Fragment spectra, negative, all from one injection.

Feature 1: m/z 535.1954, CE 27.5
strong (>30%): 503.1675 [C24H27N2O10- loss of CH4O] 132.0456 [C8H6NO-] 59.0138 [C2H3O2-]
medium (5-30%): 535.1945 [C25H31N2O11- (precursor)] 517.1819 504.1699 491.3243 459.1776 [C23H27N2O8- loss of C2H4O3] 373.1295 [C20H21O7-] 323.1042 [C18H15N2O4-] 279.1139 [C17H15N2O2-] 190.0508 [C10H8NO3-] 176.0352 [C9H6NO3-] 134.0613 [C8H8NO-] 113.0246 [C5H5O3-] 101.0245 [C4H5O3-] 89.0245 [C3H5O3-] 71.0138 [C3H3O2-]
Interpretation: Likely formula C25H32N2O11 ([M-H]-, ion C25H31N2O11-).

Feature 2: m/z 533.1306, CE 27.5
strong (>30%): 191.0562 [C7H11O6-]
medium (5-30%): 533.1304 [C25H25O13- (precursor)] 489.1405 [C24H25O11- loss of CO2] 353.0877 [C16H17O9-] 179.0351 [C9H7O4-] 173.0454 [C7H9O5-] 135.0454 [C8H7O2-] 93.0347 [C6H5O-] 85.0296 [C4H5O2-]
weak (<5%): 161.0245 109.0296 [C6H5O2-]
Interpretation: Likely formula C25H26O13 ([M-H]-, ion C25H25O13-).

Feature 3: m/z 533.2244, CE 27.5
strong (>30%): 533.2245 [C24H37O13- (precursor)] 191.1078 [C12H15O2-] 191.0563 [C7H11O6-] 168.0794 [C9H12O3-•] 149.0457 [C5H9O5-] 139.0766 [C8H11O2-] 131.0352 [C5H7O4-] 101.0245 [C4H5O3-] 89.0245 [C3H5O3-] 71.0138 [C3H3O2-] 59.0138 [C2H3O2-]
medium (5-30%): 503.2131 [C23H35O12- loss of CH2O] 359.0770 239.1292 [C13H19O4-] 221.1183 [C13H17O3-] 125.0246 [C6H5O3-] 113.0246 [C5H5O3-] 85.0296 [C4H5O2-]
Interpretation: The ion is C24H37O13-.

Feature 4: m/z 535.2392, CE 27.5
strong (>30%): 167.1079 [C10H15O2-] 59.0139 [C2H3O2-]
medium (5-30%): 477.2128 307.1042 [C12H19O9-] 163.0613 [C6H11O5-] 125.0247 [C6H5O3-] 119.0351 [C4H7O4-] 103.0403 [C4H7O3-] 101.0245 [C4H5O3-] 89.0246 [C3H5O3-] 87.0451 [C4H7O2-] 85.0296 [C4H5O2-] 73.0295 [C3H5O2-] 71.0139 [C3H3O2-] 69.0855
weak (<5%): 135.0455 [C8H7O2-] 109.0658 [C7H9O-] 72.9931 [C2HO3-]
Interpretation: The ion is C24H39O13-.

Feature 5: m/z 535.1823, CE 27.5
strong (>30%): 355.1187 [C20H19O6-] 119.0351 [C4H7O4-] 89.0245 [C3H5O3-] 71.0139 [C3H3O2-] 59.0138 [C2H3O2-]
medium (5-30%): 325.1075 295.0973 [C18H15O4-] 280.0740 [C17H12O4-•] 265.0506 [C16H9O4-] 264.0790 [C17H12O3-•] 249.0556 [C16H9O3-] 237.0556 [C15H9O3-] 179.0564 [C6H11O6-] 151.0401 [C8H7O3-] 136.0166 [C7H4O3-•] 113.0245 [C5H5O3-] 101.0245 [C4H5O3-] 85.0296 [C4H5O2-]
Interpretation: Likely formula C26H32O12 ([M-H]-, ion C26H31O12-).

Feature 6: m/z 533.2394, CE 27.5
strong (>30%): 533.2390 [C28H37O10- (precursor)] 497.2186 [C28H33O8- loss of 2 H2O] 129.0559 [C6H9O3-]
medium (5-30%): 515.2303 [C28H35O9- loss of H2O] 475.1971 [C25H31O9- loss of C3H6O] 453.2285 [C27H33O6- loss of CH4O4] 435.2167 391.2286 [C26H31O3-] 297.1492 [C19H21O3-] 279.1401 [C19H19O2-] 221.0974 [C16H13O-] 155.0715 [C8H11O3-] 111.0817 [C7H11O-] 111.0453 [C6H7O2-] 95.0503 [C6H7O-] 85.0660 [C5H9O-] 68.9918 59.0139 [C2H3O2-]
Interpretation: Likely formula C28H38O10 ([M-H]-, ion C28H37O10-).

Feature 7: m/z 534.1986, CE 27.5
strong (>30%): 491.1926 [C25H31O10- loss of HNCO] 359.1497 [C20H23O6-] 89.0248 [C3H5O3-] 71.0139 [C3H3O2-] 59.0138 [C2H3O2-]
medium (5-30%): 402.1836 360.1551 355.1181 344.1276 [C19H20O6-•] 343.1193 [C19H19O6-] 255.0680 187.0758 161.0449 [C6H9O5-] 131.0347 [C5H7O4-] 113.0245 [C5H5O3-] 109.0295 [C6H5O2-] 101.0246 [C4H5O3-] 85.0295 [C4H5O2-]
Interpretation: Likely formula C26H33NO11 ([M-H]-, ion C26H32NO11-).

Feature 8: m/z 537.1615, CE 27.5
strong (>30%): 153.0195 [C7H5O4-] 135.0090
medium (5-30%): 375.2753 357.2647 109.0296 [C6H5O2-] 91.0190 89.0244 [C3H5O3-] 71.0139 [C3H3O2-] 59.0139 [C2H3O2-]
weak (<5%): 101.0244 65.0397
Interpretation: Likely formula C25H30O13 ([M-H]-, ion C25H29O13-).
Candidates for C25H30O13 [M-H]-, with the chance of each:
  8% O=C(OCc1ccccc1)c1c(O)cccc1OC1OC(COC2OCC(O)(CO)C2O)C(O)C(O)C1O
  6% O=C(OCc1ccccc1)c1c(O)cccc1OC1OC(CO)C(O)C(O)C1OC1OCC(O)(CO)C1O
  86% not listed

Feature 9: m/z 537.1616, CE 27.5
strong (>30%): 243.0663 [C14H11O4-]
medium (5-30%): 489.1930 477.1924 244.0697 152.0117 [C7H4O4-•] 135.0090 108.0218 [C6H4O2-•] 91.0190 75.0088 [C2H3O3-]
weak (<5%): 537.1616 [C25H29O13- (precursor)] 137.0249 [C7H5O3-] 123.0090 109.0297 [C6H5O2-]
Interpretation: Likely formula C25H30O13 ([M-H]-, ion C25H29O13-).

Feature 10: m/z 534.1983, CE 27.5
strong (>30%): 341.1394 [C20H21O5-] 326.1159 [C19H18O5-•] 311.0927 [C18H15O5-] 89.0245 [C3H5O3-] 59.0138 [C2H3O2-]
medium (5-30%): 373.2583 342.1419 325.1081 [C19H17O5-] 295.0976 [C18H15O4-] 283.0980 [C17H15O4-] 149.0458 [C5H9O5-] 131.0347 [C5H7O4-] 113.0245 [C5H5O3-] 101.0244 [C4H5O3-] 71.0138 [C3H3O2-] 69.0411 69.0372 61.9882
Interpretation: Tentative composition C26H32NO11-.

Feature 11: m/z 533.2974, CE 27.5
strong (>30%): 533.2961 [C26H45O11- (precursor)] 371.2439 [C20H35O6-]
medium (5-30%): 171.1025 [C9H15O3-] 89.0247 [C3H5O3-] 71.0139 [C3H3O2-] 59.0139 [C2H3O2-]
weak (<5%): 372.2461 353.2347 [C20H33O5-] 353.1041 341.2332 [C19H33O5-] 125.0972 [C8H13O-] 113.0245 [C5H5O3-] 101.0246 [C4H5O3-] 87.0088 [C3H3O3-] 85.0297 [C4H5O2-] 73.0297 [C3H5O2-] 69.0540 61.9883
Interpretation: The ion is C26H45O11-.

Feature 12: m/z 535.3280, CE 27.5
strong (>30%): 535.3281 [C30H47O8- (precursor)] 89.0245 [C3H5O3-]
medium (5-30%): 401.2705 [C25H37O4-] 87.0453 [C4H7O2-] 71.0139 [C3H3O2-]
weak (<5%): 477.2135 69.0432 61.9885
Interpretation: Likely formula C30H48O8 ([M-H]-, ion C30H47O8-).

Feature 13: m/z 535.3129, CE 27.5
strong (>30%): 535.3149 [C26H47O11- (precursor)]
medium (5-30%): 373.2596 [C20H37O6-] 355.2490 [C20H35O5-] 343.2495 [C19H35O5-] 71.0138 [C3H3O2-] 59.0138 [C2H3O2-]
weak (<5%): 491.2636 415.2141 325.2401 171.1030 [C9H15O3-] 163.1129 [C11H15O-] 113.0247 [C5H5O3-] 109.0663 [C7H9O-] 101.0245 [C4H5O3-] 89.0246 [C3H5O3-] 87.0090 [C3H3O3-] 85.0297 [C4H5O2-] 73.0295 [C3H5O2-]
Interpretation: Likely formula C26H48O11 ([M-H]-, ion C26H47O11-).

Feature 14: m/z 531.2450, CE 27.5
strong (>30%): 263.0773 [C10H15O8-] 221.0668 [C8H13O7-] 179.0563 [C6H11O6-] 161.0458 [C6H9O5-] 119.0351 [C4H7O4-] 113.0246 [C5H5O3-] 101.0245 [C4H5O3-] 89.0245 [C3H5O3-] 71.0139 [C3H3O2-] 59.0138 [C2H3O2-]
medium (5-30%): 143.0714 [C7H11O3-] 143.0353 [C6H7O4-] 131.0351 [C5H7O4-] 99.0088 [C4H3O3-] 87.0088 [C3H3O3-] 85.0296 [C4H5O2-] 83.0139 [C4H3O2-] 73.0295 [C3H5O2-]
Interpretation: The ion is C25H39O12-.

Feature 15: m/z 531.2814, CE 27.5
strong (>30%): 399.2390 [C21H35O7-] 161.0457 [C6H9O5-] 113.0246 [C5H5O3-] 101.0245 [C4H5O3-] 97.0296 89.0245 [C3H5O3-] 85.0296 [C4H5O2-] 71.0139 [C3H3O2-] 59.0139 [C2H3O2-]
medium (5-30%): 433.2238 375.1809 347.1870 149.0457 131.0351 99.0089 83.0139 73.0295 [C3H5O2-] 69.0346
Interpretation: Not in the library, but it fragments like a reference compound (CC12CCC(C(OC3OC(COC4OCC(O)(CO)C4O)C(O)C(O)C3O)C1)C(C)(C)O2) offset by +68.0626 = +C5H8. 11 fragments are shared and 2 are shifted. That gives C26H44O11 ([M-H]-). The scaffold is a hypothesis. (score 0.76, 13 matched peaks).

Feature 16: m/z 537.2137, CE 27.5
strong (>30%): 489.1926 [C29H29O7- loss of CH4O2] 477.1920 [C28H29O7- loss of C2H4O2] 243.0664 [C14H11O4-]
medium (5-30%): 490.1948 281.0826 [C17H13O4-] 269.0822 [C16H13O4-] 267.0664 [C16H11O4-] 244.0700 175.0764 [C11H11O2-] 160.0533 159.0453 [C10H7O2-] 152.0117 [C7H4O4-•] 137.0246 [C7H5O3-] 135.0091 123.0091 109.0298 [C6H5O2-] 108.0220 [C6H4O2-•] 91.0191
Interpretation: Tentative composition C30H33O9-.

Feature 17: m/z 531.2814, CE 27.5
strong (>30%): 369.2282 [C20H33O6-] 325.2385 [C19H33O4-]
medium (5-30%): 513.2859 370.2313 351.2174 [C20H31O5-] 333.2075 [C20H29O4-] 307.2279 [C19H31O3-] 227.0926 [C11H15O5-] 185.1183 [C10H17O3-] 113.0245 [C5H5O3-] 101.0245 [C4H5O3-] 97.0296 [C5H5O2-] 89.0245 [C3H5O3-] 85.0295 [C4H5O2-] 73.0295 [C3H5O2-] 72.9931 [C2HO3-] 71.0139 [C3H3O2-] 59.0139 [C2H3O2-]
Interpretation: The ion is C26H43O11-.

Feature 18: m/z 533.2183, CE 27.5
strong (>30%): 533.2185 [C31H33O8- (precursor)]
medium (5-30%): 518.1952 [C30H30O8-•] 503.1705 [C29H27O8- loss of C2H6] 357.0977 [C19H17O7-] 355.1189 [C20H19O6-] 342.0745 [C18H14O7-•] 341.1027 [C19H17O6-] 340.0950 [C19H16O6-•] 327.0514 [C17H11O7-] 325.0719 [C18H13O6-] 297.0767 [C17H13O5-] 282.0533 [C16H10O5-•] 147.0455 [C9H7O2-] 68.9971
weak (<5%): 519.1978 327.0878 [C18H15O6-] 312.1015 [C18H16O5-•] 310.0489 [C17H10O6-•]
Interpretation: Tentative composition C31H33O8-.

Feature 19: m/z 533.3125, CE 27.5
strong (>30%): 533.3118 [C30H45O8- (precursor)]
medium (5-30%): 515.3018 [C30H43O7- loss of H2O] 489.3228 [C29H45O6- loss of CO2] 473.2905 [C28H41O6- loss of C2H4O2] 471.3119 [C29H43O5- loss of CH2O3] 339.2703 [C24H35O-] 83.0503 [C5H7O-] 69.0680 61.9883 59.0138 [C2H3O2-] 57.0345 [C3H5O-]
weak (<5%): 491.2455 441.3004 413.2715 [C26H37O4-] 383.2598 [C25H35O3-] 257.1913 [C18H25O-] 245.1912 [C17H25O-] 89.0244 [C3H5O3-]
Interpretation: The ion is C30H45O8-.

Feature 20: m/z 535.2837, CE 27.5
strong (>30%): 499.3073 [C30H43O6- loss of HCl]
medium (5-30%): 500.3090 441.2635 69.0953
weak (<5%): 497.2918 397.2738 395.2593 [C26H35O3-] 369.2410 152.9960 69.0913 59.0137 [C2H3O2-]
Interpretation: The ion is C30H44ClO6-.

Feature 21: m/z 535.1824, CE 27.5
strong (>30%): 371.1139 [C20H19O7-] 341.1030 [C19H17O6-]
medium (5-30%): 340.0949 [C19H16O6-•] 326.0798 [C18H14O6-•] 311.0928 [C18H15O5-] 297.1136 [C18H17O4-] 296.0695 [C17H12O5-•] 282.0894 [C17H14O4-•] 268.0741 [C16H12O4-•] 267.0667 [C16H11O4-] 253.0508 [C15H9O4-] 195.0665 [C10H11O4-] 193.0505 [C10H9O4-] 163.0403 [C9H7O3-] 149.0244 [C8H5O3-] 109.0296 [C6H5O2-] 89.0245 [C3H5O3-] 59.0139 [C2H3O2-]
Interpretation: Likely formula C26H32O12 ([M-H]-, ion C26H31O12-).

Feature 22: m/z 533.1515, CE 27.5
strong (>30%): 125.0246 [C6H5O3-]
medium (5-30%): 433.1354 [C18H25O12-] 191.0559 [C7H11O6-] 165.0558 [C9H9O3-] 149.0244 [C8H5O3-] 57.0345 [C3H5O-]
weak (<5%): 150.0323 83.0140 [C4H3O2-] 71.0139 59.0139 [C2H3O2-]
Interpretation: The ion is C22H29O15-.

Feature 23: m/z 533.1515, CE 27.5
strong (>30%): 125.0246 [C6H5O3-]
medium (5-30%): 433.1354 [C18H25O12-] 191.0559 [C7H11O6-] 165.0558 [C9H9O3-] 149.0244 [C8H5O3-] 57.0345 [C3H5O-]
weak (<5%): 150.0323 83.0140 [C4H3O2-] 71.0139 59.0139 [C2H3O2-]
Interpretation: The ion is C22H29O15-.

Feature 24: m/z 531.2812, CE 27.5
strong (>30%): 399.2390 [C21H35O7-] 119.0351 [C4H7O4-] 113.0246 [C5H5O3-] 101.0245 [C4H5O3-] 89.0245 [C3H5O3-] 71.0139 [C3H3O2-] 59.0139 [C2H3O2-]
medium (5-30%): 400.2421 191.0564 [C7H11O6-] 179.0563 [C6H11O6-] 161.0457 [C6H9O5-] 149.0457 [C5H9O5-] 143.0351 [C6H7O4-] 131.0351 [C5H7O4-] 99.0090 [C4H3O3-] 85.0296 [C4H5O2-] 83.0140 [C4H3O2-] 73.0295 [C3H5O2-]
Interpretation: The ion is C26H43O11-.

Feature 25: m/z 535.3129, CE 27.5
strong (>30%): 535.3128 [C26H47O11- (precursor)]
medium (5-30%): 505.3039 [C25H45O10- loss of CH2O] 373.2604 [C20H37O6-] 355.2488 [C20H35O5-] 343.2483 101.0245 [C4H5O3-] 89.0245 [C3H5O3-] 71.0139 [C3H3O2-] 59.0139 [C2H3O2-]
weak (<5%): 517.3037 [C26H45O10- loss of H2O] 325.2379 257.1765 [C14H25O4-] 113.0246 [C5H5O3-] 96.9602 85.0297 [C4H5O2-] 83.0139 [C4H3O2-] 73.0295 [C3H5O2-] 61.9883
Interpretation: The ion is C26H47O11-.

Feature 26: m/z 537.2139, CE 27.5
strong (>30%): 519.2025 [C30H31O8- loss of H2O] 489.1936 [C29H29O7- loss of CH4O2] 477.1921 [C28H29O7- loss of C2H4O2] 243.0663 [C14H11O4-]
medium (5-30%): 478.1946 474.1677 323.1291 [C20H19O4-] 321.1141 [C20H17O4-] 320.1056 [C20H16O4-•] 309.1139 [C19H17O4-] 308.1053 [C19H16O4-•] 306.0889 305.0829 [C19H13O4-] 293.0822 [C18H13O4-] 223.0981 [C12H15O4-] 121.0297 [C7H5O2-] 108.0220 [C6H4O2-•] 91.0191
Interpretation: Precursor ion composition C30H33O9-; no structure assigned.

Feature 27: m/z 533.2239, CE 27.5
strong (>30%): 165.0923 [C10H13O2-] 59.0138 [C2H3O2-]
medium (5-30%): 533.2308 [C24H37O13- (precursor)] 371.1523 307.1051 163.0617 [C6H11O5-] 125.0244 [C6H5O3-] 119.0351 [C4H7O4-] 113.0247 [C5H5O3-] 103.0403 [C4H7O3-] 101.0246 [C4H5O3-] 89.0246 [C3H5O3-] 85.0296 [C4H5O2-] 75.0087 [C2H3O3-] 73.0295 [C3H5O2-] 71.0139 [C3H3O2-]
weak (<5%): 356.1269 72.9931 [C2HO3-]
Interpretation: The ion is C24H37O13-.

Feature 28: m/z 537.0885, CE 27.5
strong (>30%): 447.0935 [C21H19O11- loss of C2H2O4] 301.0352 [C15H9O7-] 300.0278 [C15H8O7-•] 88.9881 [C2HO4-]
medium (5-30%): 477.2354 271.0250 255.0297 197.1186 183.1029 164.0482 151.0037 101.0245 [C4H5O3-] 89.0244 [C3H5O3-] 85.0296 [C4H5O2-] 73.0294 [C3H5O2-] 71.0139 [C3H3O2-] 60.9931 [CHO3-] 59.0138 [C2H3O2-]
Interpretation: Tentative composition C23H21O15-.

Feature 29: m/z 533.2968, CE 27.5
strong (>30%): 401.2545 [C21H37O7-] 101.0245 [C4H5O3-] 71.0139 [C3H3O2-] 59.0139 [C2H3O2-]
medium (5-30%): 402.2578 161.0457 [C6H9O5-] 131.0352 [C5H7O4-] 113.0246 [C5H5O3-] 99.0089 [C4H3O3-] 89.0245 [C3H5O3-] 85.0296 [C4H5O2-] 83.0140 [C4H3O2-] 73.0295 [C3H5O2-]
weak (<5%): 475.1964 159.0302 [C6H7O5-] 119.0351 [C4H7O4-] 57.0345 [C3H5O-] 55.0188 [C3H3O-]
Interpretation: The ion is C26H45O11-.

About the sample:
Species named by the depositors: Schisandra chinensis
MS platform: Q Exactive
Data set: Reference metabolome of Schisandra chinensis, several tissues, redundant spectra removed
